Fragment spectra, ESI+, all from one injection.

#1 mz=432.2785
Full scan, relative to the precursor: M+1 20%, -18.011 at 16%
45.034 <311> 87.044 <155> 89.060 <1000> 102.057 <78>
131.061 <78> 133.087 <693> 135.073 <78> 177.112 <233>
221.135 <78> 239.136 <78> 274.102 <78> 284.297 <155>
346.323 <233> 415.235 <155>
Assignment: Ion formula C18H42NO10+; adduct and structure open. Observed at 41 s.
Peak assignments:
  45.034 C2H5O+
  87.044 C4H7O2+
  89.060 C4H9O2+
  177.112 C8H17O4+

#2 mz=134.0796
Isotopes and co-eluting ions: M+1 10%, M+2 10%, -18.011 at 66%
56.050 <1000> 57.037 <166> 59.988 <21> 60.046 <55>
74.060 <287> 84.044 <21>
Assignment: C5H12NO3+; most likely C5H11NO3 as [M+H]+. No structure assigned. Observed at 41 s.
Chance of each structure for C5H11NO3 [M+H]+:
  methyl (2S,3S)-2-amino-3-hydroxybutanoate, COC(=O)C(N)C(C)O, p=19%
  N-(1,1-dihydroxypropan-2-yl)acetamide, CC(=O)NC(C)C(O)O, p=15%
  not listed, p=66%
Peak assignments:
  56.050 C3H6N+
  74.060 C3H8NO+

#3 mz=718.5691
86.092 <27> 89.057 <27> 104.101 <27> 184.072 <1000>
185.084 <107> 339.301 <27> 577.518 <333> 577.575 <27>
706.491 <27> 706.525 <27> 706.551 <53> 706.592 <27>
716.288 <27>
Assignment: [M+H]+ of PC O-32:1, C40H80NO7P (rule-based lipid annotation). Observed at 39 s.
Peak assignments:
  184.072 C5H15NO4P+
  577.518 C37H69O4+

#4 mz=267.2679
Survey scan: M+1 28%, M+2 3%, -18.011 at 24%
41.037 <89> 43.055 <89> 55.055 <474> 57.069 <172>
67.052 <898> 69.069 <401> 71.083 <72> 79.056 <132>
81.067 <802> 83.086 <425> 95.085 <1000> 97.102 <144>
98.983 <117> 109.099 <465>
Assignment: Ion formula C18H35O+; adduct and structure open. Observed at 32 s.
Peak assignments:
  41.037 C3H5+
  43.055 C3H7+
  55.055 C4H7+
  57.069 C4H9+
  69.069 C5H9+
  83.086 C6H11+
  95.085 C7H11+
  97.102 C7H13+

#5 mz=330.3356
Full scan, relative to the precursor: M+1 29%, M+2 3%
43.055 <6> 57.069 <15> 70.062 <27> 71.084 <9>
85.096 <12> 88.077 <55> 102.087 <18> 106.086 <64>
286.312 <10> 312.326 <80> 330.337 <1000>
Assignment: Ion formula C20H44NO2+; adduct and structure open. Observed at 40 s.
Peak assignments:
  43.055 C3H7+
  57.069 C4H9+
  71.084 C5H11+
  286.312 C18H40NO+
  312.326 C20H42NO+
  330.337 C20H44NO2+ precursor

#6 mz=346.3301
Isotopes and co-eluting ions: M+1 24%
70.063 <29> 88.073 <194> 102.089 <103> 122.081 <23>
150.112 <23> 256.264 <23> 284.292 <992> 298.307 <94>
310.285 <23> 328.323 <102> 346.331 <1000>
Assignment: Ion formula C20H44NO3+; adduct and structure open. Observed at 37 s.
Chance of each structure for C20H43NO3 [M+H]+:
  2-[2-(2-hydroxyethoxy)ethyl-tetradecylamino]ethanol, CCCCCCCCCCCCCCN(CCO)CCOCCO, p=32%
  not listed, p=68%
Peak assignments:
  284.292 C18H38NO+
  328.323 C20H42NO2+
  346.331 C20H44NO3+ precursor

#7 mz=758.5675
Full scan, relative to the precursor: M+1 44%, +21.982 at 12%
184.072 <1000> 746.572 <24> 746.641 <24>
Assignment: Lipid: PC 34:2 (C42H80NO8P, [M+H]+). Sum composition; the individual chains are not resolved. Observed at 39 s.
Peak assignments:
  184.072 C5H15NO4P+

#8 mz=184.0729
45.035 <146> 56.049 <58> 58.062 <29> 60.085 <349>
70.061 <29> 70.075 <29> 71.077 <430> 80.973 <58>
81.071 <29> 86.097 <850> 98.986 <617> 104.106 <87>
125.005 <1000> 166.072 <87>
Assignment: Level 2: Phosphocholine | C5H14NO4P | [M+H]+ | C[N+](C)(C)CCOP(=O)([O-])O Co-elutes with scan 3, which gives this ion as a fragment: possibly formed in the source. Observed at 36 s.
Peak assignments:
  56.049 C3H6N+
  80.973 H2O3P+
  86.097 C5H12N+
  104.106 C5H14NO+ choline

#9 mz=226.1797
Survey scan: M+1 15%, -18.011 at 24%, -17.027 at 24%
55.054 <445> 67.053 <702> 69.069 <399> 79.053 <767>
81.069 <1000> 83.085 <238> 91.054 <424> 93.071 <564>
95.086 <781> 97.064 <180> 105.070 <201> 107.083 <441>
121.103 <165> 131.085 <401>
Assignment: Ion formula C13H24NO2+; adduct and structure open. Observed at 31 s.
Peak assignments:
  55.054 C4H7+
  67.053 C5H7+
  69.069 C5H9+
  79.053 C6H7+
  81.069 C6H9+
  83.085 C6H11+
  91.054 C7H7+
  93.071 C7H9+
  95.086 C7H11+
  97.064 C6H9O+
  105.070 C8H9+
  131.085 C10H11+

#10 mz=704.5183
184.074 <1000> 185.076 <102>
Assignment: Level 3: PC 30:1 | C38H74NO8P | [M+H]+. Observed at 40 s.

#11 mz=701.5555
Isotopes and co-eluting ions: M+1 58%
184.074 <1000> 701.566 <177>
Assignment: Level 3: SM 34:2;O2 | C39H77N2O6P | [M+H]+. Only the total of carbons and double bonds is known. Observed at 39 s.

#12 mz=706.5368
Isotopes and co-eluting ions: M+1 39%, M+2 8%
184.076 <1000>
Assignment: C38H77NO8P+; most likely C38H76NO8P as [M+H]+. No structure assigned. Observed at 35 s.
Peak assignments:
  184.076 C12H10NO+

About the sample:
Sample origin: Homo sapiens
Instrument: ABI Sciex 6600 TripleTOF
Material: Cultured cells
Strain: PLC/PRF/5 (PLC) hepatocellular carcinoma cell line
Genotype: wild type
This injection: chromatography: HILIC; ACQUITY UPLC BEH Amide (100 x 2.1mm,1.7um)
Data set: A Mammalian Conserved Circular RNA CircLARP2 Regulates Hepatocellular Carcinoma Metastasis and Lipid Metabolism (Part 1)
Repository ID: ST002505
